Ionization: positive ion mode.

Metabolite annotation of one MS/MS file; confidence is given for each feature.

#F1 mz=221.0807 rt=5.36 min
67.055  10.38 C5H7+
73.047  28.37
119.086  23.93 C9H11+
128.062  6.96
133.065  11.19 C9H9O+ loss of C3H4O3
147.044  9.81 C9H7O2+ loss of C3H6O2
149.060  5.95 C9H9O2+ loss of C3H4O2
153.091  18.05
165.091  28.74 C10H13O2+ loss of C2O2
175.075  100.00 C11H11O2+ loss of CH2O2
178.062  39.36 C10H10O3+•
Call: Ion formula C12H13O4+; adduct and structure open.
Candidates for C12H12O4 [M+H]+, with the chance of each: decarboxycitrinone, Cc1oc(=O)c2c(O)cc(O)c(C)c2c1C (28%) | Nectriapyrone A, Cc1oc(=O)c2c(O)c(C)c(O)cc2c1C (7%) | 6,7-dihydroxy-3,4,5-trimethylchromen-2-one, Cc1c(C)c2c(C)c(O)c(O)cc2oc1=O (5%) | Chlamyphilone, CC1=C(C)C2=CC(=O)C(C)(O)C(=O)C2=CO1 (3%) | other (57%)

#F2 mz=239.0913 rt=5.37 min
71.050  22.97 C4H7O+
83.013  13.45 C4H3O2+
121.065  8.80 C8H9O+
151.075  12.41 C9H11O2+ loss of C3H4O3
175.075  30.76 C11H11O2+ loss of CH2O2 + H2O
193.086  100.00 C11H13O3+ loss of CH2O2
Call: Ion formula C12H15O5+; adduct and structure open.

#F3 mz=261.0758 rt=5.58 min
91.055  10.71 C7H7+
121.029  16.56 C7H5O2+
128.062  9.42
141.070  28.03 C11H9+
147.044  16.09 C9H7O2+
153.070  8.77 C12H9+
157.065  25.17 C11H9O+
185.060  12.63 C12H9O2+ loss of C2H4O3
215.070  97.17 C13H11O3+ loss of CH2O2
261.075  100.00 C14H13O5+ precursor
Call: Ion formula C14H13O5+; adduct and structure open.

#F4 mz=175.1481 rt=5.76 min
81.070  10.14 C6H9+ loss of C7H10
117.070  5.39 C9H9+ loss of C4H10
131.086  6.56 C10H11+ loss of C3H8
133.101  100.00 C10H13+ loss of C3H6
147.117  16.22 C11H15+ loss of C2H4
Call: Ion formula C13H19+; adduct and structure open.

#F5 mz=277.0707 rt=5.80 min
57.071  8.87
97.029  12.66 C5H5O2+
111.044  5.16 C6H7O2+
123.044  7.71 C7H7O2+
137.023  19.19 C7H5O3+
157.065  50.44 C11H9O+
160.052  6.46
167.049  8.04 C12H7O+
173.060  18.92 C11H9O2+
201.055  13.90 C12H9O3+ loss of C2H4O3
231.065  100.00 C13H11O4+ loss of CH2O2
Call: Ion C14H13O6+, likely [M+H]+ of C14H12O6; structure open.
Candidates for C14H12O6 [M+H]+, with the chance of each: Caesalpiniaphenol B, O=C1OCC=C1CC1(O)COc2cc(O)ccc2C1=O (18%) | O=C(c1ccc(O)c(O)c1)C(O)c1cc(O)cc(O)c1 (in silico) (11%) | 5-[2-(2,4,5-trihydroxyphenyl)ethenyl]benzene-1,2,4-triol, Oc1cc(O)c(C=Cc2cc(O)c(O)cc2O)cc1O (5%) | Oc1cc(C=Cc2cc(O)c(O)c(O)c2)cc(O)c1O (5%) | 2,2-bis(3,4-dihydroxyphenyl)acetic acid, O=C(O)C(c1ccc(O)c(O)c1)c1ccc(O)c(O)c1 (3%) | other (58%)

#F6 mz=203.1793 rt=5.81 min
67.055  11.25 C5H7+
79.055  5.20 C6H7+
93.070  10.53 C7H9+
119.086  36.99 C9H11+ loss of C6H12
145.101  6.04 C11H13+ loss of C4H10
175.148  15.08 C13H19+ loss of C2H4
203.179  100.00 C15H23+ precursor
Call: Ion formula C15H23+; adduct and structure open.

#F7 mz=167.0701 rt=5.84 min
79.055  42.55 C6H7+ loss of C3H4O3
106.042  10.42 C7H6O+•
111.045  6.30 C6H7O2+ loss of C3H4O
119.049  12.26 C8H7O+ loss of CH4O2
121.029  16.19 C7H5O2+ loss of C2H6O
124.052  23.10 C7H8O2+•
135.044  8.28 C8H7O2+ loss of CH4O
139.075  100.00 C8H11O2+ loss of CO
152.047  46.92 C8H8O3+•
Call: Ion C9H11O3+, likely [M+H]+ of C9H10O3; structure open.
Candidates for C9H10O3 [M+H]+, with the chance of each: methyl 4-hydroxyphenylacetate, COC(=O)Cc1ccc(O)cc1 (4%) | 3,4-Dimethoxybenzaldehyde, COc1ccc(C=O)cc1OC (4%) | 4-[(E)-2-hydroxyethenyl]-2-methoxyphenol, COc1cc(C=CO)ccc1O (3%) | other (89%)

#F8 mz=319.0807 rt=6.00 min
95.050  5.66 C6H7O+
105.070  5.43 C8H9+
123.044  100.00 C7H7O2+
135.044  24.56 C8H7O2+
151.039  5.44 C8H7O3+
163.039  90.14 C9H7O3+
179.034  5.74 C9H7O4+
227.070  16.41 C14H11O3+ loss of C2H4O4
245.081  85.79 C14H13O4+ loss of C2H2O3
Call: Ion C16H15O7+, likely [M+H]+ of C16H14O7; structure open.
Candidates for C16H14O7 [M+H]+, with the chance of each: Cc1c(O)cc2c(c1O)C(=O)C(O)C(c1ccc(O)c(O)c1)O2 (29%) | COc1cc(O)c2c(c1)OC(c1ccc(O)c(O)c1)C(O)C2=O (10%) | Cc1c(O)cc(O)c2c1OC(c1ccc(O)c(O)c1)C(O)C2=O (5%) | other (56%)
